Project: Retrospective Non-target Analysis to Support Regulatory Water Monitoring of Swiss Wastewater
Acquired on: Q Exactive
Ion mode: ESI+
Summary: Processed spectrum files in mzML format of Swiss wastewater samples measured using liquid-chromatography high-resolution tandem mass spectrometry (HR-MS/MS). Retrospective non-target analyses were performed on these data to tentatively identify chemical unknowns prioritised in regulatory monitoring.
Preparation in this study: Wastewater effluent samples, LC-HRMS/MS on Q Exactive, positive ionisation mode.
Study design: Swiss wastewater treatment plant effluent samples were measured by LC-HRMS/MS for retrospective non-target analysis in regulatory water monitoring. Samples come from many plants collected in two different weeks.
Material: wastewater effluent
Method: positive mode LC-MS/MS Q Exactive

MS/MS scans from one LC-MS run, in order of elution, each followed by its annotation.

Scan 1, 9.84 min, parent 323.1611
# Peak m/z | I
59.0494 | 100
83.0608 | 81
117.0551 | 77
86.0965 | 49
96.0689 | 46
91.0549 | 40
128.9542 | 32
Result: C16H23N2O5+ fits the precursor and fragments; [M+H]+ of C16H22N2O5. Structure not assigned.
Peak formulas, by exact mass: 59.0494 C3H7O+; 83.0608 C4H7N2+; 86.0965 C5H12N+; 91.0549 C7H7+; 117.0551 C5H9O3+

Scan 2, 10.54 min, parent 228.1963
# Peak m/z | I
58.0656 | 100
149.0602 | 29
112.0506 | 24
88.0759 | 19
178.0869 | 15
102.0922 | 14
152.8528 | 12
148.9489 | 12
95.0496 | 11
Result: Ion formula C13H26NO2+; adduct and structure open. (p = 0.98).
Peak formulas, by exact mass: 58.0656 C3H8N+; 88.0759 C4H10NO+; 95.0496 C6H7O+; 102.0922 C5H12NO+

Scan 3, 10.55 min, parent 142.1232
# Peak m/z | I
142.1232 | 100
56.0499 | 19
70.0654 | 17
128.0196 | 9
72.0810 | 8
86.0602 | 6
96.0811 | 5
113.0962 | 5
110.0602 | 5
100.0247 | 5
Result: Ion formula C8H16NO+; adduct and structure open. (p = 1.00).
Peak formulas, by exact mass: 56.0499 C3H6N+; 70.0654 C4H8N+; 72.0810 C4H10N+; 86.0602 C4H8NO+; 96.0811 C6H10N+; 113.0962 C7H13O+; 142.1232 precursor

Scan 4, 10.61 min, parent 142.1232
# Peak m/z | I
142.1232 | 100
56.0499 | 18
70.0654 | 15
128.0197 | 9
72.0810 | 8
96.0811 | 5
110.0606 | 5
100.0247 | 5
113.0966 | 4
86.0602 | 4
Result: Ion formula C8H16NO+; adduct and structure open. (p = 1.00).
Peak formulas, by exact mass: 56.0499 C3H6N+; 70.0654 C4H8N+; 72.0810 C4H10N+; 86.0602 C4H8NO+; 96.0811 C6H10N+; 113.0966 C7H13O+; 142.1232 precursor

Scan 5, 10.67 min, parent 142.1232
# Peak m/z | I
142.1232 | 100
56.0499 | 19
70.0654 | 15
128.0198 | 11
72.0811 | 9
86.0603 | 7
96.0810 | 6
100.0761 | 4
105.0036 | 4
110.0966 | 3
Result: Ion formula C8H16NO+; adduct and structure open. (p = 1.00).
Peak formulas, by exact mass: 56.0499 C3H6N+; 70.0654 C4H8N+; 72.0811 C4H10N+; 86.0603 C4H8NO+; 96.0810 C6H10N+; 100.0761 C5H10NO+; 110.0966 C7H12N+; 142.1232 precursor

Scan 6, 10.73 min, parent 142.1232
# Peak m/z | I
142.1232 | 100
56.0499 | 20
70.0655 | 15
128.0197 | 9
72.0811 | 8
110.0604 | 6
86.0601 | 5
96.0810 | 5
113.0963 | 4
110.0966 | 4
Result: Ion formula C8H16NO+; adduct and structure open. (p = 1.00).
Peak formulas, by exact mass: 56.0499 C3H6N+; 70.0655 C4H8N+; 72.0811 C4H10N+; 86.0601 C4H8NO+; 96.0810 C6H10N+; 110.0966 C7H12N+; 113.0963 C7H13O+; 142.1232 precursor

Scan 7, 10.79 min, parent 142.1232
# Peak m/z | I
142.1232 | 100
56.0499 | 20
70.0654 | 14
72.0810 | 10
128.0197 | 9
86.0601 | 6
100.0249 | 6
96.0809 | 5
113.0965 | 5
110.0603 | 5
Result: Ion formula C8H16NO+; adduct and structure open. (p = 1.00).
Peak formulas, by exact mass: 56.0499 C3H6N+; 70.0654 C4H8N+; 72.0810 C4H10N+; 86.0601 C4H8NO+; 96.0809 C6H10N+; 113.0965 C7H13O+; 142.1232 precursor

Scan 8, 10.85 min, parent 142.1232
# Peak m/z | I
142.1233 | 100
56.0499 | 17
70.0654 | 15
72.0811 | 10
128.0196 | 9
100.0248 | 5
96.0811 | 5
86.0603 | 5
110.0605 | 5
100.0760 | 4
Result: Ion formula C8H16NO+; adduct and structure open. (p = 1.00).
Peak formulas, by exact mass: 56.0499 C3H6N+; 70.0654 C4H8N+; 72.0811 C4H10N+; 86.0603 C4H8NO+; 96.0811 C6H10N+; 100.0760 C5H10NO+; 142.1233 precursor

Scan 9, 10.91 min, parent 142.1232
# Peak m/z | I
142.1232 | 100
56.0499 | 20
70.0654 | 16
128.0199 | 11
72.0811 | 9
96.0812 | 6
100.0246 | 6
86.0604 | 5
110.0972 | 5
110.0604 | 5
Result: Ion formula C8H16NO+; adduct and structure open. (p = 1.00).
Peak formulas, by exact mass: 56.0499 C3H6N+; 70.0654 C4H8N+; 72.0811 C4H10N+; 86.0604 C4H8NO+; 96.0812 C6H10N+; 110.0972 C7H12N+; 142.1232 precursor

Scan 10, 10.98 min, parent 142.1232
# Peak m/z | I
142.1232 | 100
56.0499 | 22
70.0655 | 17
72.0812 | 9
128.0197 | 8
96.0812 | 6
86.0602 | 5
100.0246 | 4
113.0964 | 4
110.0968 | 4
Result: Ion formula C8H16NO+; adduct and structure open. (p = 1.00).
Peak formulas, by exact mass: 56.0499 C3H6N+; 70.0655 C4H8N+; 72.0812 C4H10N+; 86.0602 C4H8NO+; 96.0812 C6H10N+; 110.0968 C7H12N+; 113.0964 C7H13O+; 142.1232 precursor

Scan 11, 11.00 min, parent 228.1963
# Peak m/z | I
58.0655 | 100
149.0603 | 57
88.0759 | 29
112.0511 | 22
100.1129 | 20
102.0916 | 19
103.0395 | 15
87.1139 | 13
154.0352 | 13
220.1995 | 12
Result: Ion formula C13H26NO2+; adduct and structure open. (p = 0.98).
Peak formulas, by exact mass: 58.0655 C3H8N+; 88.0759 C4H10NO+; 100.1129 C6H14N+; 102.0916 C5H12NO+

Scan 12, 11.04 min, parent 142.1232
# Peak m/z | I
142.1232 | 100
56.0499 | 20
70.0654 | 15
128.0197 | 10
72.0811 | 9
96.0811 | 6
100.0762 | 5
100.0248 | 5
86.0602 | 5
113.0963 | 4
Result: Ion formula C8H16NO+; adduct and structure open. (p = 1.00).
Peak formulas, by exact mass: 56.0499 C3H6N+; 70.0654 C4H8N+; 72.0811 C4H10N+; 86.0602 C4H8NO+; 96.0811 C6H10N+; 100.0762 C5H10NO+; 113.0963 C7H13O+; 142.1232 precursor

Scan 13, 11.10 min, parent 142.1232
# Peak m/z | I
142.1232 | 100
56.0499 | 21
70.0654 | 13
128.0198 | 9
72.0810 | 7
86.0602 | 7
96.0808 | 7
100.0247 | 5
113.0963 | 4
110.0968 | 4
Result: Ion formula C8H16NO+; adduct and structure open. (p = 1.00).
Peak formulas, by exact mass: 56.0499 C3H6N+; 70.0654 C4H8N+; 72.0810 C4H10N+; 86.0602 C4H8NO+; 96.0808 C6H10N+; 110.0968 C7H12N+; 113.0963 C7H13O+; 142.1232 precursor

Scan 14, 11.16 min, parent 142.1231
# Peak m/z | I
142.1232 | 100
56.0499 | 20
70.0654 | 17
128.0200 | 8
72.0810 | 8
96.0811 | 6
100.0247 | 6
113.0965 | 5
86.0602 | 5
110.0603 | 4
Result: Ion formula C8H16NO+; adduct and structure open. (p = 1.00).
Peak formulas, by exact mass: 56.0499 C3H6N+; 70.0654 C4H8N+; 72.0810 C4H10N+; 86.0602 C4H8NO+; 96.0811 C6H10N+; 113.0965 C7H13O+; 142.1232 precursor

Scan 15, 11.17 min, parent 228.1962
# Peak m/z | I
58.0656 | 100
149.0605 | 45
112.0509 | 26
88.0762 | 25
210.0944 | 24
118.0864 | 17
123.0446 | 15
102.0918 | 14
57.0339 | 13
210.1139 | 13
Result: Ion formula C13H26NO2+; adduct and structure open. (p = 0.98).
Peak formulas, by exact mass: 57.0339 C3H5O+; 58.0656 C3H8N+; 88.0762 C4H10NO+; 102.0918 C5H12NO+; 118.0864 C5H12NO2+

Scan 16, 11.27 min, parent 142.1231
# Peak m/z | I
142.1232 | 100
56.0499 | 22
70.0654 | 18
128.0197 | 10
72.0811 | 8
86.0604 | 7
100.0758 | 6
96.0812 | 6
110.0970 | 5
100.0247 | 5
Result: Ion formula C8H16NO+; adduct and structure open. (p = 1.00).
Peak formulas, by exact mass: 56.0499 C3H6N+; 70.0654 C4H8N+; 72.0811 C4H10N+; 86.0604 C4H8NO+; 96.0812 C6H10N+; 100.0758 C5H10NO+; 110.0970 C7H12N+; 142.1232 precursor

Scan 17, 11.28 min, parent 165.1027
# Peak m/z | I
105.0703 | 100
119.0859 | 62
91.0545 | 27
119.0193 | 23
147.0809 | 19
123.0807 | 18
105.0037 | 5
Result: Ion formula C9H13N2O+; adduct and structure open. Likely class: Benzene and substituted derivatives. (p = 0.98).
Peak formulas, by exact mass: 91.0545 C7H7+; 105.0703 C8H9+; 123.0807 C8H11O+

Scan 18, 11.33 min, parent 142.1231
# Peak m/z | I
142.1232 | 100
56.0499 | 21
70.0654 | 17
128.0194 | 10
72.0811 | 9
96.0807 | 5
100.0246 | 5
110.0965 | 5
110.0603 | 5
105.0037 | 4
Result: Ion formula C8H16NO+; adduct and structure open. (p = 1.00).
Peak formulas, by exact mass: 56.0499 C3H6N+; 70.0654 C4H8N+; 72.0811 C4H10N+; 96.0807 C6H10N+; 110.0965 C7H12N+; 142.1232 precursor

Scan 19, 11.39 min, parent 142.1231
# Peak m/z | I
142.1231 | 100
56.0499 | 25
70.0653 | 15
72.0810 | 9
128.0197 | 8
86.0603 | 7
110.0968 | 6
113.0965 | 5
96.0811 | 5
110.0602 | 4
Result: Ion formula C8H16NO+; adduct and structure open. (p = 1.00).
Peak formulas, by exact mass: 56.0499 C3H6N+; 70.0653 C4H8N+; 72.0810 C4H10N+; 86.0603 C4H8NO+; 96.0811 C6H10N+; 110.0968 C7H12N+; 113.0965 C7H13O+; 142.1231 precursor

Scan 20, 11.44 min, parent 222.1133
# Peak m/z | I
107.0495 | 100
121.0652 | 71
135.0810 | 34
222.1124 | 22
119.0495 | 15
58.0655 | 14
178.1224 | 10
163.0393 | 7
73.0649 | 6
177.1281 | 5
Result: C12H16NO3+; most likely C12H15NO3 as [M+H]+. No structure assigned. (p = 0.77).
Peak formulas, by exact mass: 58.0655 C3H8N+; 73.0649 C4H9O+; 107.0495 C7H7O+; 119.0495 C8H7O+; 121.0652 C8H9O+; 135.0810 C9H11O+; 163.0393 C9H7O3+; 178.1224 C11H16NO+; 222.1124 precursor

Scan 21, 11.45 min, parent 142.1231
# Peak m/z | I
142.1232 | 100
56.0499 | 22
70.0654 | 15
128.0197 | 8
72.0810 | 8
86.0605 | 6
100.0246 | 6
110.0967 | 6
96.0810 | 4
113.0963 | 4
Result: Ion formula C8H16NO+; adduct and structure open. (p = 1.00).
Peak formulas, by exact mass: 56.0499 C3H6N+; 70.0654 C4H8N+; 72.0810 C4H10N+; 86.0605 C4H8NO+; 96.0810 C6H10N+; 110.0967 C7H12N+; 113.0963 C7H13O+; 142.1232 precursor

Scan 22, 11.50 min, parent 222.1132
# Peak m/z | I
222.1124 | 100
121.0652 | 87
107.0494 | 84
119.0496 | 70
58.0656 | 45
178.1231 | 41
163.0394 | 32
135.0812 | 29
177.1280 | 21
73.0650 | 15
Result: C12H16NO3+; most likely C12H15NO3 as [M+H]+. No structure assigned. (p = 0.75).
Peak formulas, by exact mass: 58.0656 C3H8N+; 73.0650 C4H9O+; 107.0494 C7H7O+; 119.0496 C8H7O+; 121.0652 C8H9O+; 135.0812 C9H11O+; 163.0394 C9H7O3+; 178.1231 C11H16NO+; 222.1124 precursor

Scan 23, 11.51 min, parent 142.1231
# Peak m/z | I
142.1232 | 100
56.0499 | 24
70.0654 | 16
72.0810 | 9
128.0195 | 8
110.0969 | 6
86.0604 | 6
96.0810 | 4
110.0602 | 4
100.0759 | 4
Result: Ion formula C8H16NO+; adduct and structure open. (p = 1.00).
Peak formulas, by exact mass: 56.0499 C3H6N+; 70.0654 C4H8N+; 72.0810 C4H10N+; 86.0604 C4H8NO+; 96.0810 C6H10N+; 100.0759 C5H10NO+; 110.0969 C7H12N+; 142.1232 precursor

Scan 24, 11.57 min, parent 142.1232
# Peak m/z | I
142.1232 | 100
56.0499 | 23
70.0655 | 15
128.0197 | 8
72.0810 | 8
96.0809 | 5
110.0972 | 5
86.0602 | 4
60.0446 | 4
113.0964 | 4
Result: Ion formula C8H16NO+; adduct and structure open. (p = 1.00).
Peak formulas, by exact mass: 56.0499 C3H6N+; 60.0446 C2H6NO+; 70.0655 C4H8N+; 72.0810 C4H10N+; 86.0602 C4H8NO+; 96.0809 C6H10N+; 110.0972 C7H12N+; 113.0964 C7H13O+; 142.1232 precursor

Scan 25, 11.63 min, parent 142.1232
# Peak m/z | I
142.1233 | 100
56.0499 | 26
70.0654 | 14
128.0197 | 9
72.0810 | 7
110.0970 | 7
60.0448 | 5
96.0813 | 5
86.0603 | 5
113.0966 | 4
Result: Ion formula C8H16NO+; adduct and structure open. (p = 1.00).
Peak formulas, by exact mass: 56.0499 C3H6N+; 60.0448 C2H6NO+; 70.0654 C4H8N+; 72.0810 C4H10N+; 86.0603 C4H8NO+; 96.0813 C6H10N+; 110.0970 C7H12N+; 113.0966 C7H13O+; 142.1233 precursor

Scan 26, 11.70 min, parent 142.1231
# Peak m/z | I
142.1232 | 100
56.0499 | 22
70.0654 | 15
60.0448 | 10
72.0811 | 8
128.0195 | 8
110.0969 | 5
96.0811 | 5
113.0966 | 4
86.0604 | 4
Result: Ion formula C8H16NO+; adduct and structure open. (p = 1.00).
Peak formulas, by exact mass: 56.0499 C3H6N+; 60.0448 C2H6NO+; 70.0654 C4H8N+; 72.0811 C4H10N+; 86.0604 C4H8NO+; 96.0811 C6H10N+; 110.0969 C7H12N+; 113.0966 C7H13O+; 142.1232 precursor

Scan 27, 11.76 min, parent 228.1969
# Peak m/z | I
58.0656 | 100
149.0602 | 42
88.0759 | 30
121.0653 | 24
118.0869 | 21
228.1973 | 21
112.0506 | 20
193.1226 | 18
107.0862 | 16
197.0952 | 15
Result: Ion formula C13H26NO2+; adduct and structure open. (p = 0.98).
Peak formulas, by exact mass: 58.0656 C3H8N+; 88.0759 C4H10NO+; 107.0862 C8H11+; 118.0869 C5H12NO2+; 121.0653 C8H9O+; 228.1973 precursor

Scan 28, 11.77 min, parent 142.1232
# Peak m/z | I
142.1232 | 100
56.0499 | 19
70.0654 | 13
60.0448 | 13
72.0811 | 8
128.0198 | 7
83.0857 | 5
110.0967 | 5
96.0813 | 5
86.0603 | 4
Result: Ion formula C8H16NO+; adduct and structure open. (p = 1.00).
Peak formulas, by exact mass: 56.0499 C3H6N+; 60.0448 C2H6NO+; 70.0654 C4H8N+; 72.0811 C4H10N+; 83.0857 C6H11+; 86.0603 C4H8NO+; 96.0813 C6H10N+; 110.0967 C7H12N+; 142.1232 precursor

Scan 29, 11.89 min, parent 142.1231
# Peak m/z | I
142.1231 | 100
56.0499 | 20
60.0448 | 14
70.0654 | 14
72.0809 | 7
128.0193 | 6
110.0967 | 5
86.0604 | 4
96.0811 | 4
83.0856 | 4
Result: Ion formula C8H16NO+; adduct and structure open. (p = 1.00).
Peak formulas, by exact mass: 56.0499 C3H6N+; 60.0448 C2H6NO+; 70.0654 C4H8N+; 72.0809 C4H10N+; 83.0856 C6H11+; 86.0604 C4H8NO+; 96.0811 C6H10N+; 110.0967 C7H12N+; 142.1231 precursor

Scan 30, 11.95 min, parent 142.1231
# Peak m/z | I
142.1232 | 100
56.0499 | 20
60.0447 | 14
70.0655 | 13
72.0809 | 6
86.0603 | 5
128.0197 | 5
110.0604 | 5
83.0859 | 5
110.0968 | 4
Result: Ion formula C8H16NO+; adduct and structure open. (p = 1.00).
Peak formulas, by exact mass: 56.0499 C3H6N+; 60.0447 C2H6NO+; 70.0655 C4H8N+; 72.0809 C4H10N+; 83.0859 C6H11+; 86.0603 C4H8NO+; 110.0968 C7H12N+; 142.1232 precursor
